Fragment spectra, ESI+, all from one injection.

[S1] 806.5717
86.095(6) (C5H12N+)
136.051(5)
184.071(100)
185.076(6)
223.087(6)
240.130(7)
240.840(5)
271.903(5)
350.836(6)
381.207(6)
388.877(5)
538.287(7) (C28H45NO7P+)
589.472(6)
677.970(6)
752.478(6)
776.762(6)
804.561(6)
806.567(38) (precursor)
ID: Lipid: PC 38:6 (C46H80NO8P, [M+H]+). It comes off at 8.0 min.

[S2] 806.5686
89.043(5)
166.063(4) (C5H13NO3P+)
170.957(3)
184.073(100) (C5H15NO4P+)
186.025(4)
186.067(3)
294.904(4)
320.228(4)
354.250(4)
403.395(3)
481.396(6)
482.386(3)
497.389(4)
515.183(3)
683.954(3)
759.073(3)
781.997(3)
806.568(40) (precursor)
ID: Fragments are those of a phosphatidylcholine. Mass fits PC 38:6, C46H80NO8P, as [M+H]+. It comes off at 8.0 min.

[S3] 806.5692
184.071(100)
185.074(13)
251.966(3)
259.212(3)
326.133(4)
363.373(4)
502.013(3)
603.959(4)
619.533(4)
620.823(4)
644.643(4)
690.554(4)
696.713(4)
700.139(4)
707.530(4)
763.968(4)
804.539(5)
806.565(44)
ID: [M+H]+ of PC 38:6, C46H80NO8P (rule-based lipid annotation). It comes off at 8.1 min.

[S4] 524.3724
104.106(54) (C5H14NO+)
106.050(13) (C3H8NO3+)
124.999(10) (C2H6O4P+)
139.885(11)
184.074(50)
298.896(10)
316.865(9)
321.872(9)
339.078(13)
341.303(31) (C21H41O3+)
342.319(10) (C24H40N+)
399.289(10) (C19H44O6P+)
414.985(13)
421.274(12)
508.300(18)
522.306(10)
522.344(10)
524.371(100) (precursor)
ID: lysophosphatidylcholine; LPC 18:0; C26H54NO7P; [M+H]+. It comes off at 8.4 min.

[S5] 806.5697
125.001(3)
184.072(100) (C5H15NO4P+)
185.076(10)
229.154(3)
323.186(2)
366.910(2)
426.405(2)
746.591(2)
803.629(3)
804.556(4)
804.594(2)
806.568(46) (precursor)
ID: Lipid: PC 38:6 (C46H80NO8P, [M+H]+). It comes off at 8.6 min.

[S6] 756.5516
86.070(4)
125.136(4)
184.045(4)
184.071(100) (C5H15NO4P+)
185.076(7)
231.100(5)
234.885(4)
298.930(4)
399.257(4)
403.750(6)
411.021(5)
463.072(5)
468.716(5)
469.410(4)
499.800(5)
632.963(4)
691.254(5)
756.559(32) (precursor)
ID: [M+H]+ of PC 34:3, C42H78NO8P (rule-based lipid annotation). It comes off at 8.7 min.

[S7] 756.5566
184.071(100)
185.071(4)
186.077(7)
201.131(6)
211.149(6) (C16H19+)
242.111(4)
296.199(4)
335.273(5)
390.917(5)
412.185(7)
449.882(5)
480.287(5)
494.781(6)
553.757(5)
563.392(5)
640.846(4)
754.555(5)
756.555(47) (precursor)
ID: Level 3: PC 34:3 | C42H78NO8P | [M+H]+. It comes off at 8.7 min.

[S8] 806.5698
124.998(2)
184.073(100) (C5H15NO4P+)
185.078(11)
272.243(2)
362.943(2)
804.505(2)
804.555(4)
806.565(43) (precursor)
ID: Lipid: PC 38:6 (C46H80NO8P, [M+H]+). It comes off at 8.9 min.

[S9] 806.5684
125.000(2)
184.072(100) (C5H15NO4P+)
185.075(8)
621.486(2)
803.510(2)
804.545(8)
805.018(2)
806.570(74) (precursor)
ID: Level 3: PC 38:6 | C46H80NO8P | [M+H]+. It comes off at 9.1 min.

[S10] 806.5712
184.073(100) (C5H15NO4P+)
185.076(7)
803.536(2)
804.550(7)
806.569(72) (precursor)
ID: phosphatidylcholine; PC 38:6; C46H80NO8P; [M+H]+. It comes off at 9.1 min.

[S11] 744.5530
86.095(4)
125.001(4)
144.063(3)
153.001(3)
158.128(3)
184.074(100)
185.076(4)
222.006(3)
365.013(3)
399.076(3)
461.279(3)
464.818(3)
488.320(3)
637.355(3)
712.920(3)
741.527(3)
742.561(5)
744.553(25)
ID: Composition C41H79NO8P+; not identified further. Likely class: Glycerophospholipids. It comes off at 9.2 min.

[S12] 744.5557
86.100(3)
102.139(3)
125.002(3)
184.073(100) (C5H15NO4P+)
185.075(14)
306.810(3)
324.972(3)
386.285(4)
407.886(4)
465.736(3)
495.475(3)
521.732(3)
576.515(5)
686.860(3)
741.543(5)
742.545(8)
742.864(3)
744.552(53) (precursor)
ID: Composition C41H79NO8P+; not identified further. Likely class: Glycerophospholipids. It comes off at 9.2 min.

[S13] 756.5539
95.087(3)
97.103(3)
131.004(2)
136.065(2)
171.074(3)
182.953(2)
184.072(100) (C5H15NO4P+)
185.078(5)
294.918(2)
322.128(3)
334.844(3)
344.942(3)
373.148(2)
612.542(5) (C37H75NO3P+)
614.660(2)
753.557(5)
754.545(6)
756.552(41)
ID: phosphatidylcholine; PC 34:3; C42H78NO8P; [M+H]+. Sum composition; the individual chains are not resolved. It comes off at 9.2 min.

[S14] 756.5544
125.001(5) (C2H6O4P+)
184.072(100) (C5H15NO4P+)
185.074(7)
373.912(4)
421.055(3)
480.263(3)
528.872(4)
549.319(4)
611.551(4) (C38H76O3P+)
612.544(12) (C37H75NO3P+)
613.554(4) (C41H73O3+)
613.595(3)
694.577(4)
710.203(4)
753.562(14)
754.532(6)
754.569(4)
756.555(53) (precursor)
ID: PC 34:3, C42H78NO8P, [M+H]+; phosphatidylcholine by its class-specific fragments. It comes off at 9.3 min.

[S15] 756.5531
125.000(7) (C2H6O4P+)
163.017(4)
184.073(100) (C5H15NO4P+)
185.075(3)
186.078(5)
221.213(4)
254.128(3)
339.103(3)
359.019(3)
374.697(3)
611.538(3)
612.543(5) (C37H75NO3P+)
613.539(5)
614.215(3)
625.768(3)
753.343(3)
754.549(6)
756.553(17) (precursor)
ID: Fragments are those of a phosphatidylcholine. Mass fits PC 34:3, C42H78NO8P, as [M+H]+. Only the total of carbons and double bonds is known. It comes off at 9.3 min.

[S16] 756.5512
86.097(5) (C5H12N+)
136.077(5) (C8H10NO+)
142.020(3)
184.072(100) (C5H15NO4P+)
185.073(10)
186.077(4)
332.220(4)
544.317(3)
570.459(4)
611.534(4)
612.538(8)
655.864(4)
683.873(3)
752.550(4)
753.558(12)
753.774(5)
754.576(3)
756.555(58) (precursor)
ID: phosphatidylcholine; PC 34:3; C42H78NO8P; [M+H]+. It comes off at 9.3 min.

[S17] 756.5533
121.099(2)
156.068(2)
184.072(100) (C5H15NO4P+)
185.076(13)
330.276(3)
459.011(3)
462.277(2)
539.784(3)
611.539(4)
612.532(3)
613.546(3)
633.473(3)
745.377(3)
752.571(5)
753.503(3)
753.567(5)
754.574(5)
756.551(46) (precursor)
ID: Fragments are those of a phosphatidylcholine. Mass fits PC 34:3, C42H78NO8P, as [M+H]+. It comes off at 9.4 min.

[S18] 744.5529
125.000(3)
184.072(100) (C5H15NO4P+)
185.076(5)
742.532(3)
744.551(49) (precursor)
ID: Composition C41H79NO8P+; not identified further. Likely class: Glycerophospholipids. It comes off at 9.5 min.

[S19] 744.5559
124.999(2)
184.073(100) (C5H15NO4P+)
185.073(5)
186.072(2)
323.136(2)
602.518(2)
741.555(2)
742.534(3)
744.556(62) (precursor)
ID: Composition C41H79NO8P+; not identified further. Likely class: Glycerophospholipids. It comes off at 9.5 min.

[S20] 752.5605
116.902(4)
125.001(4)
184.072(100) (C5H15NO4P+)
185.071(7)
315.038(4)
359.268(6) (C20H40O3P+)
361.271(5) (C23H37O3+)
387.289(6) (C25H39O3+)
387.316(5)
445.294(4)
462.323(5)
588.713(4)
611.548(32)
612.546(12) (C37H75NO3P+)
633.477(4)
665.258(5)
750.537(17)
752.559(36) (precursor)
ID: Ion formula probably C43H79NO7P+. Likely class: Glycerophospholipids. It comes off at 9.6 min.

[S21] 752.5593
85.105(8)
109.101(7) (C8H13+)
149.095(8) (C10H13O+)
184.073(100) (C5H15NO4P+)
185.078(12)
287.284(8)
344.732(8)
359.254(8) (C23H35O3+)
389.322(9)
393.301(8) (C24H41O4+)
467.345(8) (C24H52O6P+)
611.542(48) (C41H71O3+)
612.548(16)
613.544(9)
731.354(9)
749.514(9)
750.539(21)
752.560(42) (precursor)
ID: Ion formula probably C43H79NO7P+. Likely class: Glycerophospholipids. It comes off at 9.6 min.

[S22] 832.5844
124.999(10) (C2H6O4P+)
146.981(10)
184.072(100) (C5H15NO4P+)
233.161(4)
258.086(4)
502.338(5)
645.487(9) (C36H70O7P+)
646.491(7) (C39H69NO4P+)
776.582(4)
808.025(6)
828.480(8)
828.546(11)
829.260(4)
829.423(6)
829.558(25)
830.519(5)
830.590(6)
832.578(41) (precursor)
ID: [M+H]+ of PC 40:7, C48H82NO8P. It comes off at 9.6 min.

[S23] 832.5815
161.054(5)
184.073(100) (C5H15NO4P+)
188.053(5) (C7H10NO5+)
268.901(5)
385.180(7)
478.354(5) (C28H48NO5+)
491.351(5)
491.802(7)
646.487(5)
750.572(5)
758.060(5)
770.500(8)
790.788(6)
828.538(13)
828.708(5)
829.563(18)
830.566(17)
832.585(57) (precursor)
ID: Level 3: PC 40:7 | C48H82NO8P | [M+H]+. It comes off at 9.6 min.

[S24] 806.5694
86.097(4)
124.996(4)
146.983(5) (C4H4O4P+)
184.073(100) (C5H15NO4P+)
185.076(3)
599.507(2)
621.486(5)
622.488(2)
745.476(4)
804.549(19)
806.570(41) (precursor)
ID: C46H81NO8P+; most likely C46H80NO8P as [M+H]+. No structure assigned. Likely class: Glycerophospholipids. It comes off at 9.6 min.

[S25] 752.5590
86.101(6)
91.052(7)
125.000(12) (C2H6O4P+)
177.102(5)
184.072(100) (C5H15NO4P+)
189.163(6) (C14H21+)
206.159(5)
269.225(8) (C20H29+)
330.280(7) (C22H36NO+)
331.282(8) (C19H39O4+)
361.275(6) (C23H37O3+)
462.290(5)
611.539(32) (C41H71O3+)
612.549(12) (C37H75NO3P+)
612.733(6)
693.587(5)
750.543(10)
752.562(40) (precursor)
ID: Ion formula probably C43H79NO7P+. Likely class: Glycerophospholipids. It comes off at 9.7 min.

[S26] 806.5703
125.000(4)
146.981(4)
184.072(100) (C5H15NO4P+)
185.075(4)
621.482(7)
622.489(2)
745.482(4)
804.553(18)
806.565(33) (precursor)
ID: C46H81NO8P+; most likely C46H80NO8P as [M+H]+. No structure assigned. Likely class: Glycerophospholipids. It comes off at 9.7 min.

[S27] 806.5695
125.001(2)
146.980(6)
184.073(100) (C5H15NO4P+)
185.074(6)
621.487(9)
622.492(3)
623.508(2)
745.483(5)
746.484(3)
804.550(24)
806.565(40) (precursor)
ID: C46H81NO8P+; most likely C46H80NO8P as [M+H]+. No structure assigned. Likely class: Glycerophospholipids. It comes off at 9.7 min.

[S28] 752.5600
97.101(7) (C7H13+)
121.101(6) (C9H13+)
124.997(12)
133.101(9) (C10H13+)
184.073(100) (C5H15NO4P+)
185.129(6)
359.261(8)
364.262(8)
387.288(21) (C25H39O3+)
572.474(6) (C33H67NO4P+)
609.520(9)
611.541(50) (C41H71O3+)
612.547(16)
613.554(10) (C41H73O3+)
694.561(8)
750.533(18)
750.588(8)
752.558(38) (precursor)
ID: Ion formula probably C43H79NO7P+. Likely class: Glycerophospholipids. It comes off at 9.9 min.

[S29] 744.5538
184.072(100) (C5H15NO4P+)
185.074(6)
744.555(39) (precursor)
ID: Composition C41H79NO8P+; not identified further. Likely class: Glycerophospholipids. It comes off at 10.0 min.

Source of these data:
Instrument: maXis
Run type: blank
Title: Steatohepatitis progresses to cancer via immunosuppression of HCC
